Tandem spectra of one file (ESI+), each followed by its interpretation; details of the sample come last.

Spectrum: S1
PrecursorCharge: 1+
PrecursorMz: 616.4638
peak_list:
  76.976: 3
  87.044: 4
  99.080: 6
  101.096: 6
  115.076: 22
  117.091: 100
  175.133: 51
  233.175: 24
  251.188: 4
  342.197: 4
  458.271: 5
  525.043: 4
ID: [M+NH4]+ of C30H62O11: PPG (10), CC(O)COC(C)COC(C)COC(C)COC(C)COC(C)COC(C)COC(C)COC(C)COC(C)CO, or an isomer much like it. Confidence 0.94. Eluted at 9.2 min.
Annotated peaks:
  233.175 = C12H25O4+
  175.133 = C9H19O3+
  117.091 = C6H13O2+
  115.076 = C6H11O2+
  101.096 = C6H13O+
  99.080 = C6H11O+
Candidates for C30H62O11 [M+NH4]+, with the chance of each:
  PPG (10), CC(O)COC(C)COC(C)COC(C)COC(C)COC(C)COC(C)COC(C)COC(C)COC(C)CO 0.47
  CC(O)COC(C)COC(C)COC(C)COC(C)COCC(C)OCC(C)OCC(C)OCC(C)OCC(C)O 0.10
  not listed 0.43

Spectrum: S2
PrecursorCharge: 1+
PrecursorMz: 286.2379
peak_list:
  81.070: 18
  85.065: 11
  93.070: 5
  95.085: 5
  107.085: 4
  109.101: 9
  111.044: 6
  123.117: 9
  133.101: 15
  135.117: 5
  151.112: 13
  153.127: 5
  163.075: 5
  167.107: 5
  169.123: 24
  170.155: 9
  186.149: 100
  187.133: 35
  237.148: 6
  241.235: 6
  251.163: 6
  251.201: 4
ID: Composition C16H32NO3+; not identified further. Confidence 0.97. Eluted at 9.0 min.
Annotated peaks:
  187.133 = C10H19O3+ loss of C6H13N
  186.149 = C10H20NO2+
  170.155 = C10H20NO+
  169.123 = C10H17O2+
  153.127 = C10H17O+
  151.112 = C10H15O+
  135.117 = C10H15+
  133.101 = C10H13+
  123.117 = C9H15+
  111.044 = C6H7O2+
  109.101 = C8H13+
  107.085 = C8H11+
  95.085 = C7H11+
  93.070 = C7H9+
  85.065 = C5H9O+
  81.070 = C6H9+

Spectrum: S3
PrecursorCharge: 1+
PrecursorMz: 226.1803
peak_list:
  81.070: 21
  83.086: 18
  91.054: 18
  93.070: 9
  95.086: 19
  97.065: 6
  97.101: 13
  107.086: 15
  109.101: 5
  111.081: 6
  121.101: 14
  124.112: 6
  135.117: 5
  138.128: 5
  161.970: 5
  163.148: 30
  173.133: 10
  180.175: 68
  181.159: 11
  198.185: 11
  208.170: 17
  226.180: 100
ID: Level 3: related to the [M+H-H2O]+ ion of Brassylic acid, O=C(O)CCCCCCCCCCCC(=O)O, with +HN -O (-0.9840 Da). That gives C13H24NO2+. The formula is firmer than the structure. Eluted at 9.2 min.
Annotated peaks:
  226.180 = precursor
  208.170 = C13H22NO+ loss of H2O
  181.159 = C12H21O+ loss of CH3NO
  180.175 = C12H22N+ loss of CH2O2
  173.133 = C13H17+ loss of 2 H2O + NH3
  163.148 = C12H19+ loss of CH5NO2
  138.128 = C9H16N+ loss of C4H8O2
  135.117 = C10H15+ loss of C3H9NO2
  124.112 = C8H14N+
  121.101 = C9H13+
  111.081 = C7H11O+
  109.101 = C8H13+
  107.086 = C8H11+
  97.101 = C7H13+
  97.065 = C6H9O+
  95.086 = C7H11+
  93.070 = C7H9+
  91.054 = C7H7+
  83.086 = C6H11+
  81.070 = C6H9+

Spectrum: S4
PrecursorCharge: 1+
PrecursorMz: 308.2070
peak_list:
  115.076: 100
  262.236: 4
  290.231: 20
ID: Composition C14H30NO6+; not identified further. Confidence 0.91. Eluted at 9.0 min.
Annotated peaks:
  115.076 = C6H11O2+

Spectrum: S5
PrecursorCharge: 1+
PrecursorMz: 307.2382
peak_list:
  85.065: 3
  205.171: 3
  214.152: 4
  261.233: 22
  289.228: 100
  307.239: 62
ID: Composition C18H31N2O2+; not identified further. Confidence 0.99. Eluted at 9.0 min.
Annotated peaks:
  307.239 = precursor
  289.228 = C18H29N2O+ loss of H2O
  261.233 = C17H29N2+ loss of CH2O2

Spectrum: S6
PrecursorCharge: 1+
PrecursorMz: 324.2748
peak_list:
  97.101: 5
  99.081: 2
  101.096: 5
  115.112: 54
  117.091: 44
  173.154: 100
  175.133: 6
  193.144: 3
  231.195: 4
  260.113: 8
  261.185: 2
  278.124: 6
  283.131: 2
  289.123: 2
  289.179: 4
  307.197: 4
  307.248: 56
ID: C16H38NO5+; most likely C16H34O5 as [M+NH4]+. No structure assigned. Confidence 0.99. Eluted at 9.2 min.
Annotated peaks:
  307.248 = C16H35O5+ loss of NH3
  231.195 = C13H27O3+ loss of C3H11NO2
  175.133 = C9H19O3+
  173.154 = C10H21O2+
  117.091 = C6H13O2+
  115.112 = C7H15O+
  101.096 = C6H13O+
  97.101 = C7H13+
Candidates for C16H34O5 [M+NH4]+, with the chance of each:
  CCCCOCC(C)OCC(C)OCC(C)OCC(C)O 0.45
  3-[3-[3-(3-butoxypropoxy)propoxy]propoxy]propan-1-ol, CCCCOCCCOCCCOCCCOCCCO 0.16
  2-[2-[2-(2-butoxypropoxy)propoxy]propoxy]propan-1-ol, CCCCOC(C)COC(C)COC(C)COC(C)CO 0.04
  not listed 0.35

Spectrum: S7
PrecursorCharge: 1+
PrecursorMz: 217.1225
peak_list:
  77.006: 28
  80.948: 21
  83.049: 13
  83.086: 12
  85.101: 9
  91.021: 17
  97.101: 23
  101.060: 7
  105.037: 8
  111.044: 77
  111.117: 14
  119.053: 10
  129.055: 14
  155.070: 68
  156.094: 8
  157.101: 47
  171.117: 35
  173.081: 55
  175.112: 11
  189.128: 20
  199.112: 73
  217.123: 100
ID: Composition C14H17O2+; not identified further. Confidence 0.99. Eluted at 9.1 min.
Annotated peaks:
  217.123 = precursor
  199.112 = C14H15O+ loss of H2O
  189.128 = C13H17O+ loss of CO
  175.112 = C12H15O+ loss of C2H2O
  171.117 = C13H15+ loss of CH2O2
  157.101 = C12H13+ loss of C2H4O2
  156.094 = C12H12+•
  111.044 = C6H7O2+
  101.060 = C5H9O2+
  97.101 = C7H13+
  85.101 = C6H13+
  83.086 = C6H11+
  83.049 = C5H7O+

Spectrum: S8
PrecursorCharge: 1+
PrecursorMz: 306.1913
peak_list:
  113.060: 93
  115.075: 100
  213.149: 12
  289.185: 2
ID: Composition C14H28NO6+; not identified further. Confidence 0.98. Eluted at 8.9 min.
Annotated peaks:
  213.149 = C12H21O3+ loss of C2H7NO3
  115.075 = C6H11O2+
  113.060 = C6H9O2+

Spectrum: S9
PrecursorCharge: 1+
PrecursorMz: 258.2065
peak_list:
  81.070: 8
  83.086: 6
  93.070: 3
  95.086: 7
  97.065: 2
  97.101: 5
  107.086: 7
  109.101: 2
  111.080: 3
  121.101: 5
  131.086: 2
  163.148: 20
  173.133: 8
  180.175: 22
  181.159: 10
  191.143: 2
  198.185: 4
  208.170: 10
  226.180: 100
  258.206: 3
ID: Composition C14H28NO3+; not identified further. Confidence 1.00. Eluted at 9.2 min.
Annotated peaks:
  258.206 = precursor
  226.180 = C13H24NO2+ loss of CH4O
  208.170 = C13H22NO+ loss of CH6O2
  181.159 = C12H21O+ loss of C2H7NO2
  180.175 = C12H22N+ loss of C2H6O3
  173.133 = C13H17+ loss of CH11NO3
  163.148 = C12H19+ loss of C2H9NO3
  121.101 = C9H13+
  107.086 = C8H11+
  97.101 = C7H13+
  95.086 = C7H11+
  83.086 = C6H11+
  81.070 = C6H9+

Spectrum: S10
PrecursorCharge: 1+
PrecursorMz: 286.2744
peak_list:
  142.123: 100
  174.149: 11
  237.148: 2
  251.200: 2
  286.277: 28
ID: Composition C17H36NO2+; not identified further. Confidence 0.99. Eluted at 9.3 min.
Annotated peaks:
  286.277 = precursor
  174.149 = C9H20NO2+
  142.123 = C8H16NO+

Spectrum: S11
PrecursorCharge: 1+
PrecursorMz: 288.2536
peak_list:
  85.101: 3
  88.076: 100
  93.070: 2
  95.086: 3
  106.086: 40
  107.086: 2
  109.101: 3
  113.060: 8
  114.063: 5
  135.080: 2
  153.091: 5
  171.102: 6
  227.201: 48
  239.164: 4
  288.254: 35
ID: Tentative: Lauryl diethanolamide (C16H33NO3, [M+H]+), CCCCCCCCCCCC(=O)N(CCO)CCO, or a close isomer. Chain isomers are possible. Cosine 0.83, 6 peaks. Eluted at 9.0 min.
Annotated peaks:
  288.254 = precursor
  227.201 = C14H27O2+ loss of C2H7NO
  109.101 = C8H13+
  106.086 = C4H12NO2+
  95.086 = C7H11+
  88.076 = C4H10NO+
  85.101 = C6H13+

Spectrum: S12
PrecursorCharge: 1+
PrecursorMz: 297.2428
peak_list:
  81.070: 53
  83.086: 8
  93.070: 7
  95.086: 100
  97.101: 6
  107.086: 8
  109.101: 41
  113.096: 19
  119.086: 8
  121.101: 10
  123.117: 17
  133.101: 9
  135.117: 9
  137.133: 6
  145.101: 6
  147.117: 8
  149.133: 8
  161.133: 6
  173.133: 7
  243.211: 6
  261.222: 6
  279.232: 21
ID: Composition C18H33O3+; not identified further. Confidence 1.00. Eluted at 8.9 min.
Annotated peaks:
  279.232 = C18H31O2+ loss of H2O
  261.222 = C18H29O+ loss of 2 H2O
  243.211 = C18H27+ loss of 3 H2O
  161.133 = C12H17+
  149.133 = C11H17+
  147.117 = C11H15+
  145.101 = C11H13+
  137.133 = C10H17+
  135.117 = C10H15+
  133.101 = C10H13+
  123.117 = C9H15+
  121.101 = C9H13+
  119.086 = C9H11+
  113.096 = C7H13O+
  109.101 = C8H13+
  107.086 = C8H11+
  97.101 = C7H13+
  95.086 = C7H11+
  93.070 = C7H9+
  83.086 = C6H11+
  81.070 = C6H9+

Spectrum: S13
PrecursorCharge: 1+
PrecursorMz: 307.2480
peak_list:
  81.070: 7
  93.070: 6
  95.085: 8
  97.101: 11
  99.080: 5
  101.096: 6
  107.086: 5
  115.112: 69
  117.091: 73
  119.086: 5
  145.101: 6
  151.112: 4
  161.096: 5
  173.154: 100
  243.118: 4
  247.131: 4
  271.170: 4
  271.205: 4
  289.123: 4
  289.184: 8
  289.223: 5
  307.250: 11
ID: C16H35O5+; most likely C16H34O5 as [M+H]+. No structure assigned. Confidence 0.98. Eluted at 9.2 min.
Annotated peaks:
  307.250 = precursor
  173.154 = C10H21O2+
  151.112 = C10H15O+
  145.101 = C11H13+
  119.086 = C9H11+
  117.091 = C6H13O2+
  115.112 = C7H15O+
  107.086 = C8H11+
  101.096 = C6H13O+
  99.080 = C6H11O+
  97.101 = C7H13+
  95.085 = C7H11+
  93.070 = C7H9+
  81.070 = C6H9+

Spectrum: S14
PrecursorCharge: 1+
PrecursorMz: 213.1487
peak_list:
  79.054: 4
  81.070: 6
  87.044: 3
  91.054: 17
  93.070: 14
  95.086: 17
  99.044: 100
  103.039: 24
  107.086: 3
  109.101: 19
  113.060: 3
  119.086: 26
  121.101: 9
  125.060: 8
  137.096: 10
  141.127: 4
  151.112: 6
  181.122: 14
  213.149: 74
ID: Composition C12H21O3+; not identified further. Confidence 1.00. Eluted at 9.4 min.
Annotated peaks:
  213.149 = precursor
  181.122 = C11H17O2+ loss of CH4O
  151.112 = C10H15O+ loss of C2H6O2
  137.096 = C9H13O+ loss of C3H8O2
  125.060 = C7H9O2+ loss of C5H12O
  121.101 = C9H13+ loss of C3H8O3
  119.086 = C9H11+ loss of C3H10O3
  109.101 = C8H13+
  103.039 = C4H7O3+
  99.044 = C5H7O2+
  95.086 = C7H11+
  93.070 = C7H9+
  91.054 = C7H7+
  81.070 = C6H9+
  79.054 = C6H7+

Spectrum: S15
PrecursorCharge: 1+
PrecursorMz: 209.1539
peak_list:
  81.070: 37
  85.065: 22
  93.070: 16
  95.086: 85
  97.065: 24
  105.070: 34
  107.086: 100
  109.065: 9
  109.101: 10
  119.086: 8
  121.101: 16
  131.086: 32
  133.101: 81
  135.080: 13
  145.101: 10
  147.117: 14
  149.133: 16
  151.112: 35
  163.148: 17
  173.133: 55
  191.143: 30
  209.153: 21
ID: Composition C13H21O2+; not identified further. Confidence 1.00. Eluted at 9.0 min.
Annotated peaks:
  209.153 = precursor
  191.143 = C13H19O+ loss of H2O
  173.133 = C13H17+ loss of 2 H2O
  163.148 = C12H19+ loss of CH2O2
  151.112 = C10H15O+ loss of C3H6O
  149.133 = C11H17+ loss of C2H4O2
  147.117 = C11H15+ loss of C2H6O2
  145.101 = C11H13+ loss of C2H8O2
  135.080 = C9H11O+ loss of C4H10O
  133.101 = C10H13+ loss of C3H8O2
  131.086 = C10H11+ loss of C3H10O2
  121.101 = C9H13+ loss of C4H8O2
  119.086 = C9H11+ loss of C4H10O2
  109.101 = C8H13+
  109.065 = C7H9O+
  107.086 = C8H11+
  105.070 = C8H9+
  97.065 = C6H9O+
  95.086 = C7H11+
  93.070 = C7H9+
  85.065 = C5H9O+
  81.070 = C6H9+

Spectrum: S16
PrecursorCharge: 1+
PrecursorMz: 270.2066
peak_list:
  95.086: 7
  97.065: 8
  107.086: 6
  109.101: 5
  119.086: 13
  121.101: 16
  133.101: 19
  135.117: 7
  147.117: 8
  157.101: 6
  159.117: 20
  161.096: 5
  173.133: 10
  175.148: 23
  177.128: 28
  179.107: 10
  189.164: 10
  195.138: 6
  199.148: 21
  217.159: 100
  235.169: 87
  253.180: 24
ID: C15H28NO3+; most likely C15H24O3 as [M+NH4]+. No structure assigned. Confidence 1.00. Eluted at 8.9 min.
Annotated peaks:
  253.180 = C15H25O3+ loss of NH3
  235.169 = C15H23O2+ loss of H2O + NH3
  217.159 = C15H21O+ loss of 2 H2O + NH3
  199.148 = C15H19+ loss of H9NO3
  195.138 = C12H19O2+ loss of C3H9NO
  189.164 = C14H21+ loss of CH7NO3
  177.128 = C12H17O+ loss of C3H11NO2
  175.148 = C13H19+ loss of C2H9NO3
  173.133 = C13H17+ loss of C2H11NO3
  159.117 = C12H15+
  157.101 = C12H13+
  147.117 = C11H15+
  135.117 = C10H15+
  133.101 = C10H13+
  121.101 = C9H13+
  119.086 = C9H11+
  109.101 = C8H13+
  107.086 = C8H11+
  97.065 = C6H9O+
  95.086 = C7H11+

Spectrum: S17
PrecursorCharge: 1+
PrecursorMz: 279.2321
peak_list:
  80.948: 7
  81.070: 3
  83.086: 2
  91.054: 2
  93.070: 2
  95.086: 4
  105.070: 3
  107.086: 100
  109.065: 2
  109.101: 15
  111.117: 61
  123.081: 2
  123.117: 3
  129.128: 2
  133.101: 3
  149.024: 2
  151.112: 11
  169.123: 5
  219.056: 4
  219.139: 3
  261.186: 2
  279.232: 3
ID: Composition C18H31O2+; not identified further. Confidence 0.99. Eluted at 9.0 min.
Annotated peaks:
  279.232 = precursor
  169.123 = C10H17O2+
  151.112 = C10H15O+
  111.117 = C8H15+
  109.101 = C8H13+
  107.086 = C8H11+
  95.086 = C7H11+

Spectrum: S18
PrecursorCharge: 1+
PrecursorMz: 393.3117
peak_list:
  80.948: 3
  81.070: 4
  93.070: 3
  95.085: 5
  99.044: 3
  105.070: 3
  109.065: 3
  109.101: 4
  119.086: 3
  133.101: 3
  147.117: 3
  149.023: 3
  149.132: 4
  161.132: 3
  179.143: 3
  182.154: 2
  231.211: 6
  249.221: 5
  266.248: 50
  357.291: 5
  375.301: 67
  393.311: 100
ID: Composition C23H41N2O3+; not identified further. Confidence 0.97. Eluted at 9.0 min.
Annotated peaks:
  393.311 = precursor
  375.301 = C23H39N2O2+ loss of H2O
  357.291 = C23H37N2O+ loss of 2 H2O
  266.248 = C17H32NO+
  249.221 = C17H29O+
  231.211 = C17H27+
  179.143 = C12H19O+
  161.132 = C12H17+
  149.132 = C11H17+
  149.023 = C8H5O3+
  147.117 = C11H15+
  119.086 = C9H11+
  109.101 = C8H13+
  105.070 = C8H9+
  99.044 = C5H7O2+
  95.085 = C7H11+
  93.070 = C7H9+
  81.070 = C6H9+

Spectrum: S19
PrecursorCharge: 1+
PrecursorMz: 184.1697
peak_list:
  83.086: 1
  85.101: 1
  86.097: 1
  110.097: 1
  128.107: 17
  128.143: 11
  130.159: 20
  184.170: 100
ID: C11H22NO+; most likely C11H21NO as [M+H]+. No structure assigned. Confidence 0.98. Eluted at 9.3 min.
Annotated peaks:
  184.170 = precursor
  130.159 = C8H20N+ loss of C3H2O
  128.143 = C8H18N+ loss of C3H4O
  128.107 = C7H14NO+ loss of C4H8
  110.097 = C7H12N+ loss of C4H10O
  83.086 = C6H11+
Candidates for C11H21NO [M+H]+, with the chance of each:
  N,N-dibutylprop-2-enamide, C=CC(=O)N(CCCC)CCCC 0.14
  not listed 0.86

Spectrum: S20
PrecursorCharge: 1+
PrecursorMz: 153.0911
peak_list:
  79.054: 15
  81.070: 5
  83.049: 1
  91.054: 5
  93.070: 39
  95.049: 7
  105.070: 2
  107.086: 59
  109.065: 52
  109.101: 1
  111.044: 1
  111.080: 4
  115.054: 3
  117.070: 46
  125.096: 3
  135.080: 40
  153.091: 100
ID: Composition C9H13O2+; not identified further. Confidence 1.00. Eluted at 9.1 min.
Annotated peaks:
  153.091 = precursor
  135.080 = C9H11O+ loss of H2O
  125.096 = C8H13O+ loss of CO
  117.070 = C9H9+ loss of 2 H2O
  111.080 = C7H11O+ loss of C2H2O
  109.065 = C7H9O+ loss of C2H4O
  107.086 = C8H11+ loss of CH2O2
  105.070 = C8H9+ loss of CH4O2
  95.049 = C6H7O+ loss of C3H6O
  93.070 = C7H9+ loss of C2H4O2
  91.054 = C7H7+ loss of C2H6O2
  81.070 = C6H9+ loss of C3H4O2
  79.054 = C6H7+ loss of C3H6O2

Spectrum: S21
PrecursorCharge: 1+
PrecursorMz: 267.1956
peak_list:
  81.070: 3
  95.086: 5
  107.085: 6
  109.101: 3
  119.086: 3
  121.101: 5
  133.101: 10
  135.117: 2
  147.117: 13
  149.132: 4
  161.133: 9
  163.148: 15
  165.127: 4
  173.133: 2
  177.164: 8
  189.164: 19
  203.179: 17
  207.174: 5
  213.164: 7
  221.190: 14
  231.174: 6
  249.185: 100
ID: Level 3: related to the [M+H-H2O]+ ion of 12,15-dihydroxy-7-methyl-8-oxabicyclo[11.3.0]hexadeca-2,10-dien-9-one, CC1CCCC=CC2CC(O)CC2C(O)C=CC(=O)O1, with +H4 (+4.0313 Da). Ion formula C16H27O3+. The formula is firmer than the structure. Eluted at 9.1 min.
Annotated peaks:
  249.185 = C16H25O2+ loss of H2O
  231.174 = C16H23O+ loss of 2 H2O
  221.190 = C15H25O+ loss of CH2O2
  213.164 = C16H21+ loss of 3 H2O
  207.174 = C14H23O+ loss of C2H4O2
  203.179 = C15H23+ loss of CH2O2 + H2O
  189.164 = C14H21+ loss of C2H6O3
  177.164 = C13H21+ loss of C3H6O3
  173.133 = C13H17+ loss of C3H10O3
  163.148 = C12H19+
  161.133 = C12H17+
  149.132 = C11H17+
  147.117 = C11H15+
  135.117 = C10H15+
  133.101 = C10H13+
  121.101 = C9H13+
  119.086 = C9H11+
  109.101 = C8H13+
  107.085 = C8H11+
  95.086 = C7H11+
  81.070 = C6H9+

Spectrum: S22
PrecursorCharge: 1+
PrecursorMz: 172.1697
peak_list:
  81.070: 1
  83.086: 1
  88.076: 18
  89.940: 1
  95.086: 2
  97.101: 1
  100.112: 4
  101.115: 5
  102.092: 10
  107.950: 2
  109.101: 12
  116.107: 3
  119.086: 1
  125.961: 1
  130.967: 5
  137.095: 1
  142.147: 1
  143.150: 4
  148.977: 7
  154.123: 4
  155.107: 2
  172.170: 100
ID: C10H22NO+; most likely C10H21NO as [M+H]+. No structure assigned. Confidence 0.94. Eluted at 9.2 min.
Annotated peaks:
  172.170 = precursor
  116.107 = C6H14NO+ loss of C4H8
  109.101 = C8H13+ loss of C2H9NO
  102.092 = C5H12NO+ loss of C5H10
  100.112 = C6H14N+ loss of C4H8O
  97.101 = C7H13+ loss of C3H9NO
  95.086 = C7H11+ loss of C3H11NO
  88.076 = C4H10NO+ loss of C6H12
  83.086 = C6H11+ loss of C4H11NO
  81.070 = C6H9+ loss of C4H13NO
Candidates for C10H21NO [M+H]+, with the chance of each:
  Decanamide, CCCCCCCCCC(N)=O 0.12
  N,N-Dimethyloctanamide, CCCCCCCC(=O)N(C)C 0.07
  not listed 0.81

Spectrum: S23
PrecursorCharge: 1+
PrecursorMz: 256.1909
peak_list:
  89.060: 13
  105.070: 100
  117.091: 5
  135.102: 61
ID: C14H26NO3+; most likely C14H22O3 as [M+NH4]+. No structure assigned. Likely class: Benzene and substituted derivatives. Confidence 0.93. Eluted at 9.2 min.
Annotated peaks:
  135.102 = C6H15O3+
  117.091 = C6H13O2+
  105.070 = C8H9+
Candidates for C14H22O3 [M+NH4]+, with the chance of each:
  CCOCCOCCOC(C)c1ccccc1 (in silico) 0.15
  not listed 0.85

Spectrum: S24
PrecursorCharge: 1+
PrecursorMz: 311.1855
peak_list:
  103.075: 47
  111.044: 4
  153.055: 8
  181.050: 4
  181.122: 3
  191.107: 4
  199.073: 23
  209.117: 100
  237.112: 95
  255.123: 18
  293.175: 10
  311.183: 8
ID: Best ion formula, uncertain: C17H27O5+. Confidence 0.83. Eluted at 9.4 min.
Annotated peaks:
  311.183 = precursor
  293.175 = C17H25O4+ loss of H2O
  255.123 = C13H19O5+ loss of C4H8
  237.112 = C13H17O4+ loss of C4H10O
  209.117 = C12H17O3+
  153.055 = C8H9O3+
  103.075 = C5H11O2+

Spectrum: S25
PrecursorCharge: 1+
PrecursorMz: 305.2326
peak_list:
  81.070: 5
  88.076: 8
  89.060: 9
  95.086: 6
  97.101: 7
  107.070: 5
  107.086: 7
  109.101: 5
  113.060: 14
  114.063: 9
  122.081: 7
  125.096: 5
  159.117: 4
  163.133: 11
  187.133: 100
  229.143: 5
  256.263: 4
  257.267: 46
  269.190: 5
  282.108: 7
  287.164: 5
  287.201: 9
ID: C16H33O5+; most likely C16H32O5 as [M+H]+. No structure assigned. Confidence 0.96. Eluted at 9.2 min.
Annotated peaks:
  187.133 = C10H19O3+
  163.133 = C8H19O3+
  159.117 = C12H15+
  125.096 = C8H13O+
  113.060 = C6H9O2+
  109.101 = C8H13+
  107.086 = C8H11+
  107.070 = C4H11O3+
  97.101 = C7H13+
  95.086 = C7H11+
  89.060 = C4H9O2+
  81.070 = C6H9+
Candidates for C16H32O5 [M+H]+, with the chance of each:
  CCCCOCCOCCOC(=O)CCCCCCCO (in silico) 0.13
  not listed 0.87

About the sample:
Source given for the study: environmental samples
Instrument: Q Exactive
Setting: coral reef
Material: reef water dissolved organic matter
Dataset: Moorea2021 Diel PearlJam Recharge
Keywords: Coral reefs, DOM
